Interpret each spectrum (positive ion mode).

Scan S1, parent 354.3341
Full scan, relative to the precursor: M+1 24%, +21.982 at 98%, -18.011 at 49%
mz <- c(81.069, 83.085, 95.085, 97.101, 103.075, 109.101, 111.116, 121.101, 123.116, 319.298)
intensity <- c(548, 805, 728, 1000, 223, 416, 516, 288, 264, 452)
ann <- c("C6H9+", "C6H11+", "C7H11+", "C7H13+", "C5H11O2+", "C8H13+", "C8H15+", "C9H13+", "C9H15+", "C22H39O+ (loss of H2O + NH3)")
Result: The ion is C22H44NO2+. It comes off at 331 s. CE 27.

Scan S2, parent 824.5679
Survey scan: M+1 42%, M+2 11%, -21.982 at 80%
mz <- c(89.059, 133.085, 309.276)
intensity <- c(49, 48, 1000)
ann <- c("C4H9O2+", "C6H13O3+", NA)
Result: The ion is C40H83NNaO14+. Another ion of the same compound would help confirm this. It comes off at 339 s. CE 27.

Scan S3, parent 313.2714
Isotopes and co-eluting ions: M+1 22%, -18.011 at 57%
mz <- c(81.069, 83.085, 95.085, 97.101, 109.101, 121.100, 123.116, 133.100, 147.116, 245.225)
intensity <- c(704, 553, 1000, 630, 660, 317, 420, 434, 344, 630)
ann <- c("C6H9+", "C6H11+", "C7H11+", "C7H13+", "C8H13+", "C9H13+", "C9H15+", "C10H13+", "C11H15+", "C18H29+ (loss of CH8O3)")
Result: The ion is C19H37O3+. Likely class: Fatty Acyls. It comes off at 341 s. CE 27.
Candidates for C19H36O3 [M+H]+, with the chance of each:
  CCCCCCCCC1OC1CCCCCCCC(=O)OC 0.14
  not listed 0.86

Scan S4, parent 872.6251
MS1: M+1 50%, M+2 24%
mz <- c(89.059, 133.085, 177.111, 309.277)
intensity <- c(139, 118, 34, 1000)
ann <- c("C4H9O2+", "C6H13O3+", NA, "C20H37O2+")
Result: Ion C44H90NO15+, likely [M+NH4]+ of C44H86O15; structure open. It comes off at 342 s. CE 27.
Candidates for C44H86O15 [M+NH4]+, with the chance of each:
  CCCCCCCCC=CCCCCCCCC(=O)OCCOCCOCCOCCOCCOCCOCCOCCOCCOCCOCCOCCOCCO (in silico) 0.20
  not listed 0.80

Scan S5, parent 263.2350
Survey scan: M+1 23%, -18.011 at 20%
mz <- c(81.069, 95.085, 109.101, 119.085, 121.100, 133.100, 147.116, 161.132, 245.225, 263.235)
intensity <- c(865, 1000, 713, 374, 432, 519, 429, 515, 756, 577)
ann <- c("C6H9+", "C7H11+", "C8H13+", "C9H11+", "C9H13+", "C10H13+", "C11H15+", "C12H17+", "C18H29+ (loss of H2O)", "C18H31O+ precursor")
Result: The ion is C18H31O+. Likely class: Fatty Acyls. May be an in-source fragment. It comes off at 343 s. CE 27.

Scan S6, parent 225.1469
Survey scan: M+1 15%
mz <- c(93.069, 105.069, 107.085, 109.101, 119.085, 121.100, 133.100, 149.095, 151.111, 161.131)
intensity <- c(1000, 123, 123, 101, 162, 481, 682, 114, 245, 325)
ann <- c("C7H9+", "C8H9+", "C8H11+", "C8H13+", "C9H11+", "C9H13+", "C10H13+ (loss of C3H8O3)", "C10H13O+ (loss of C3H8O2)", "C10H15O+ (loss of C3H6O2)", "C12H17+ (loss of CH2O2 + H2O)")
Result: Ion C13H21O3+, likely [M+H]+ of C13H20O3; structure open. It comes off at 345 s. CE 27.

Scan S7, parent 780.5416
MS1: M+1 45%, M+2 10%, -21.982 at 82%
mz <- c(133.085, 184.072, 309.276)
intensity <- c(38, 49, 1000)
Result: The ion is C38H79NNaO13+. Another ion of the same compound would help confirm this. It comes off at 345 s. CE 27.

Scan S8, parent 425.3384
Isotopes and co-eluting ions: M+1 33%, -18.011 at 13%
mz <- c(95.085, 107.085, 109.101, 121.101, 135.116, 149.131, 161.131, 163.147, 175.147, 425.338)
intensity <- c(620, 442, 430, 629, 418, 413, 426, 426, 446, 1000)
ann <- c("C7H11+", "C8H11+", "C8H13+", "C9H13+", "C10H15+", "C11H17+", "C12H17+", "C12H19+", "C13H19+", "C29H45O2+ precursor")
Result: The ion is C29H45O2+. It comes off at 346 s. CE 27.

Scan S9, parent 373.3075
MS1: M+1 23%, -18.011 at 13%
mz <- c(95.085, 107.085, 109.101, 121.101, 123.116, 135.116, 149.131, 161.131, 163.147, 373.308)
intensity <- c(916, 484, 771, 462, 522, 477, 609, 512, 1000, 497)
ann <- c("C7H11+", "C8H11+", "C8H13+", "C9H13+", "C9H15+", "C10H15+", "C11H17+", "C12H17+", "C12H19+", "C25H41O2+ precursor")
Result: The ion is C25H41O2+. It comes off at 347 s. CE 27.

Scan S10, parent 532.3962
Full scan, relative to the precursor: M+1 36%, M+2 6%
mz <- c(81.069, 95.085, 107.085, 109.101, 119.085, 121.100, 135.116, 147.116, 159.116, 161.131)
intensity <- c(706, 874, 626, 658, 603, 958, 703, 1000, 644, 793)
ann <- c("C6H9+", "C7H11+", "C8H11+", "C8H13+", "C9H11+", "C9H13+", "C10H15+", "C11H15+", "C12H15+", "C12H17+")
Result: Ion C32H54NO5+, likely [M+NH4]+ of C32H50O5; structure open. It comes off at 350 s. CE 27.

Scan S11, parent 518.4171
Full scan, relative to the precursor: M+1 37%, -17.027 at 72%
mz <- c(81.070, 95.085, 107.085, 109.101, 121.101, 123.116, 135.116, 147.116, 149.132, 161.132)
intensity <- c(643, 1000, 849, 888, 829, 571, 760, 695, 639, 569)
ann <- c("C6H9+", "C7H11+", "C8H11+", "C8H13+", "C9H13+", "C9H15+", "C10H15+", "C11H15+", "C11H17+", "C12H17+")
Result: Ion C32H56NO4+, likely [M+NH4]+ of C32H52O4; structure open. It comes off at 353 s. CE 27.

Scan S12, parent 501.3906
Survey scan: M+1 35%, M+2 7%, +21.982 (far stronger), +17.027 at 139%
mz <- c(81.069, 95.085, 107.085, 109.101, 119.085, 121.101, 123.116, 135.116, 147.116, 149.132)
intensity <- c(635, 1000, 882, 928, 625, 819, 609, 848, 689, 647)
ann <- c("C6H9+", "C7H11+", "C8H11+", "C8H13+", "C9H11+", "C9H13+", "C9H15+", "C10H15+", "C11H15+", "C11H17+")
Result: The ion is C32H53O4+. It comes off at 353 s. CE 27.

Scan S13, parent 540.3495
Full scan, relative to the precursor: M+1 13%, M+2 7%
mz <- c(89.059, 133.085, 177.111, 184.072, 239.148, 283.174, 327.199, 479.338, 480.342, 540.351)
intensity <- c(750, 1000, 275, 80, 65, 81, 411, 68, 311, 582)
ann <- c(NA, NA, NA, NA, "C10H23O6+", "C12H27O7+", "C14H31O8+", NA, NA, "C27H51NNaO8+ precursor")
Result: Level 3: related to the [M+Na]+ ion of 3-hydroxyoctadecanoyl glutamic acid, CCCCCCCCCCCCCCCC(O)CC(=O)NC(CCC(=O)O)C(=O)O, with +C4H8O2 (+88.0524 Da). (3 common, 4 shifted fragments) Formula C27H51NO8, [M+Na]+. The scaffold is a hypothesis. It comes off at 354 s. CE 27.

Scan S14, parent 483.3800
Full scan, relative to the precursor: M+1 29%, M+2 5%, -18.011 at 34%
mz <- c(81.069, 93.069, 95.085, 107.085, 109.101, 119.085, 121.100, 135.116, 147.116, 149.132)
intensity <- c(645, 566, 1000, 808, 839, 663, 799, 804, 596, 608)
ann <- c("C6H9+", "C7H9+", "C7H11+", "C8H11+", "C8H13+", "C9H11+", "C9H13+", "C10H15+", "C11H15+", "C11H17+")
Result: Ion C32H51O3+, likely [M+H]+ of C32H50O3; structure open. It comes off at 355 s. CE 27.

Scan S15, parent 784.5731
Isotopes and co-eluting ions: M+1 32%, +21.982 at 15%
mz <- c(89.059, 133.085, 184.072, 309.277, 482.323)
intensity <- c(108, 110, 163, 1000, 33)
ann <- c("C4H9O2+", "C6H13O3+", "C9H12O4+•", "C20H37O2+", NA)
Result: Ion C40H82NO13+, likely [M+NH4]+ of C40H78O13; structure open. It comes off at 355 s. CE 27.
Candidates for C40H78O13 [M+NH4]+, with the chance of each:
  CCCCCCCCC=CCCCCCCCC(=O)OCCOCCOCCOCCOCCOCCOCCOCCOCCOCCOCCO (in silico) 0.20
  not listed 0.80

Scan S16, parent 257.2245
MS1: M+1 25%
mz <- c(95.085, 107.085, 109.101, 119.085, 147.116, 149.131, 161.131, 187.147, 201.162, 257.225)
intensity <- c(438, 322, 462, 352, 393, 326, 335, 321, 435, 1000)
ann <- c("C7H11+", "C8H11+", "C8H13+", "C9H11+", "C11H15+", "C11H17+", "C12H17+ (loss of C7H12)", "C14H19+ (loss of C5H10)", "C15H21+ (loss of C4H8)", "C19H29+ precursor")
Result: The ion is C19H29+. It comes off at 356 s. CE 27.

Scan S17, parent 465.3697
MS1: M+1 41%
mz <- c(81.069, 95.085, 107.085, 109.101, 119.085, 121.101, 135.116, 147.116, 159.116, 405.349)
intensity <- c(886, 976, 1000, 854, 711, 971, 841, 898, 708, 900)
ann <- c("C6H9+", "C7H11+", "C8H11+", "C8H13+", "C9H11+", "C9H13+", "C10H15+", "C11H15+", "C12H15+", "C30H45+ (loss of C2H4O2)")
Result: The ion is C32H49O2+. It comes off at 357 s. CE 27.

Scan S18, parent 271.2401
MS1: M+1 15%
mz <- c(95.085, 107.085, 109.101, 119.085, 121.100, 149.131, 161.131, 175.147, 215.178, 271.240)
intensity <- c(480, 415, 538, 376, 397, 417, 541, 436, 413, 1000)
ann <- c("C7H11+", "C8H11+", "C8H13+", "C9H11+", "C9H13+", "C11H17+", "C12H17+", "C13H19+ (loss of C7H12)", "C16H23+ (loss of C4H8)", "C20H31+ precursor")
Result: The ion is C20H31+. It comes off at 357 s. CE 27.

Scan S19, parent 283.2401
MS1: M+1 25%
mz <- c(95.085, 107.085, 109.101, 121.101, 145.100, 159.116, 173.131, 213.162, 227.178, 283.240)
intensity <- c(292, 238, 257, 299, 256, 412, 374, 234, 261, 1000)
ann <- c("C7H11+", "C8H11+", "C8H13+", "C9H13+", "C11H13+", "C12H15+", "C13H17+", "C16H21+ (loss of C5H10)", "C17H23+ (loss of C4H8)", "C21H31+ precursor")
Result: The ion is C21H31+. It comes off at 357 s. CE 27.
Candidates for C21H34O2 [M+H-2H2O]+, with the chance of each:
  C=CC1CCC2C3C(O)CC4CC(O)CCC4(C)C3CCC12C 0.09
  C=CC1CCC2C3CCC4CC(O)CCC4(C)C3CC(O)C12C 0.09
  not listed 0.82

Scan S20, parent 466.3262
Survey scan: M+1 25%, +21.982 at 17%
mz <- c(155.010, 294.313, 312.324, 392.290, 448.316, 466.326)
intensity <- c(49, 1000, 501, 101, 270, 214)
ann <- c("C3H8O5P+", "C20H40N+", "C20H42NO+", "C20H43NO4P+ (loss of C3H6O2)", "C23H47NO5P+ (loss of H2O)", "C23H49NO6P+ precursor")
Result: Ion C23H49NO6P+, likely [M+H]+ of C23H48NO6P; structure open. It comes off at 359 s. CE 27.

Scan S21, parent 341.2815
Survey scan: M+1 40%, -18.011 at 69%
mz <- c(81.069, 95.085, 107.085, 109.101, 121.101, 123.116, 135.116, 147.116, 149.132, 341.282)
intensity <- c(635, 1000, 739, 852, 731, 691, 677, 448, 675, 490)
ann <- c("C6H9+", "C7H11+", "C8H11+", "C8H13+", "C9H13+", "C9H15+", "C10H15+", "C11H15+", "C11H17+", "C24H37O+ precursor")
Result: The ion is C24H37O+. It comes off at 359 s. CE 27.

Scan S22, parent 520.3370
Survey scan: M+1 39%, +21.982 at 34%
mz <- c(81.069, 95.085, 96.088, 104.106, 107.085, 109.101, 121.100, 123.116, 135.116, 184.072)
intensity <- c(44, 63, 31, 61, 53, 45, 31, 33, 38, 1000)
ann <- c("C6H9+", "C7H11+", NA, "C5H14NO+", "C8H11+", "C8H13+", NA, NA, NA, "C5H15NO4P+")
Result: [M+H]+ of LPC 18:2, C26H50NO7P (rule-based lipid annotation). It comes off at 361 s. CE 27.

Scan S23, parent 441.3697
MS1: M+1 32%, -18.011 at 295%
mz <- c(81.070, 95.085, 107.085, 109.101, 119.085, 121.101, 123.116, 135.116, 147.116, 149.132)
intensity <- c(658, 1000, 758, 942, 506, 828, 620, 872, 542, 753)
ann <- c("C6H9+", "C7H11+", "C8H11+", "C8H13+", "C9H11+", "C9H13+", "C9H15+", "C10H15+", "C11H15+", "C11H17+")
Result: The ion is C30H49O2+. Likely class: Prenol lipids. It comes off at 361 s. CE 27.
Candidates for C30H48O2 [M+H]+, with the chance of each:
  allobetulone, CC1(C)CCC23CCC4(C)C(CCC5C6(C)CCC(=O)C(C)(C)C6CCC54C)C2C1OC3 0.08
  Betulinaldehyde, C=C(C)C1CCC2(C=O)CCC3(C)C(CCC4C5(C)CCC(O)C(C)(C)C5CCC43C)C12 0.04
  CC1(C)CCC23CCC4(C)C(CCC5C6(C)C(=O)CCC(C)(C)C6CCC54C)C2C1OC3 0.04
  C=C(C=O)C1CCC2(C)CCC3(C)C(CCC4C5(C)CCC(O)C(C)(C)C5CCC43C)C12 0.03
  not listed 0.81

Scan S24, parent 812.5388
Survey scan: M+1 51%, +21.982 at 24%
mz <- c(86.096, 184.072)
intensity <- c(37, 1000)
ann <- c(NA, "C5H15NO4P+")
Result: The ion is C44H79NO10P+. It comes off at 368 s. CE 27.

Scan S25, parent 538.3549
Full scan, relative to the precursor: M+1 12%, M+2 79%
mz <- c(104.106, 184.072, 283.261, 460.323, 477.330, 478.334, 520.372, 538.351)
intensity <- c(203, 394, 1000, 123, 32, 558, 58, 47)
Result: Not annotated. It comes off at 370 s. CE 27.

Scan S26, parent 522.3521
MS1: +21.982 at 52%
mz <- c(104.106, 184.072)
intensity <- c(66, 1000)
ann <- c("C5H14NO+", "C5H15NO4P+")
Result: The ion is C26H53NO7P+. It comes off at 370 s. CE 27.

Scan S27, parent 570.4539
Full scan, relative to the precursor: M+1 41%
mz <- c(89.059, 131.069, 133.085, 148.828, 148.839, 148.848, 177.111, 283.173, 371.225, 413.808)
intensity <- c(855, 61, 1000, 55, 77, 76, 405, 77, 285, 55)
ann <- c("C4H9O2+", "C6H11O3+", "C6H13O3+", NA, NA, NA, "C8H17O4+", "C12H27O7+", "C16H35O9+", NA)
Result: Ion C29H64NO9+, likely [M+NH4]+ of C29H60O9; structure open. Likely class: Organooxygen compounds. It comes off at 378 s. CE 27.
Candidates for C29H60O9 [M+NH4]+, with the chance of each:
  CCCCCCCCCCCC(C)OCCOCCOCCOCCOCCOCCOCCOCCO 0.26
  CCCCCCCCCCCCCOCCOCCOCCOCCOCCOCCOCCOCCO 0.14
  CCCCCCCCCCC(CC)OCCOCCOCCOCCOCCOCCOCCOCCO (in silico) 0.04
  CCCCCCC(CCCCCC)OCCOCCOCCOCCOCCOCCOCCOCCO (in silico) 0.03
  not listed 0.53

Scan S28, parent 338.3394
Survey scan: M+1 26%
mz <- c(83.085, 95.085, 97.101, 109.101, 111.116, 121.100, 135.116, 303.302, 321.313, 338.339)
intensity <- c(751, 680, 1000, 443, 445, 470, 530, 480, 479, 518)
ann <- c("C6H11+", "C7H11+", "C7H13+", "C8H13+", "C8H15+", "C9H13+", "C10H15+", "C22H39+ (loss of H2O + NH3)", "C22H41O+ (loss of NH3)", "C22H44NO+ precursor")
Result: The ion is C22H44NO+. Likely class: Fatty Acyls. May be an in-source fragment. It comes off at 379 s. CE 27.

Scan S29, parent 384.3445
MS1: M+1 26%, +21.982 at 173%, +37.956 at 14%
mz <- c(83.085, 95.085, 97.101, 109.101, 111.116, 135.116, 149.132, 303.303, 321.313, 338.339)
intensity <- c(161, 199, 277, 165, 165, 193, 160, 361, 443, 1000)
ann <- c("C6H11+", "C7H11+", "C7H13+", "C8H13+", "C8H15+", "C10H15+", "C11H17+", "C22H39+ (loss of CH7NO3)", "C22H41O+ (loss of CH5NO2)", "C22H44NO+ (loss of CH2O2)")
Result: Ion C23H46NO3+, likely [M+H]+ of C23H45NO3; structure open. It comes off at 380 s. CE 27.
Candidates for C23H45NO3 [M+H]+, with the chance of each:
  23-amino-23-oxotricosanoic acid, NC(=O)CCCCCCCCCCCCCCCCCCCCCC(=O)O 0.13
  not listed 0.87

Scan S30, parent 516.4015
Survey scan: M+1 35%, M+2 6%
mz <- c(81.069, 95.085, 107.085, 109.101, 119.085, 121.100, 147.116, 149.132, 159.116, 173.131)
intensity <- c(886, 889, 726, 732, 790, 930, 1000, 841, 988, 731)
ann <- c("C6H9+", "C7H11+", "C8H11+", "C8H13+", "C9H11+", "C9H13+", "C11H15+", "C11H17+", "C12H15+", "C13H17+")
Result: Ion C32H54NO4+, likely [M+NH4]+ of C32H50O4; structure open. It comes off at 382 s. CE 27.

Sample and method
Organism or sample type: Helicoverpa armigera
Acquired on: Thermo Fusion Tribrid Orbitrap
Study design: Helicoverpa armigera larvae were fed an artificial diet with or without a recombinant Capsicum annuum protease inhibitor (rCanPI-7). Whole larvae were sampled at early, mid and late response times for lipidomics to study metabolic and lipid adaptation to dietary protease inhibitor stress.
Medium: artificial diet
Time: late response (48 h)
Material: whole larvae
Treatment: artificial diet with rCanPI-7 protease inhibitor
Method: positive mode
Study: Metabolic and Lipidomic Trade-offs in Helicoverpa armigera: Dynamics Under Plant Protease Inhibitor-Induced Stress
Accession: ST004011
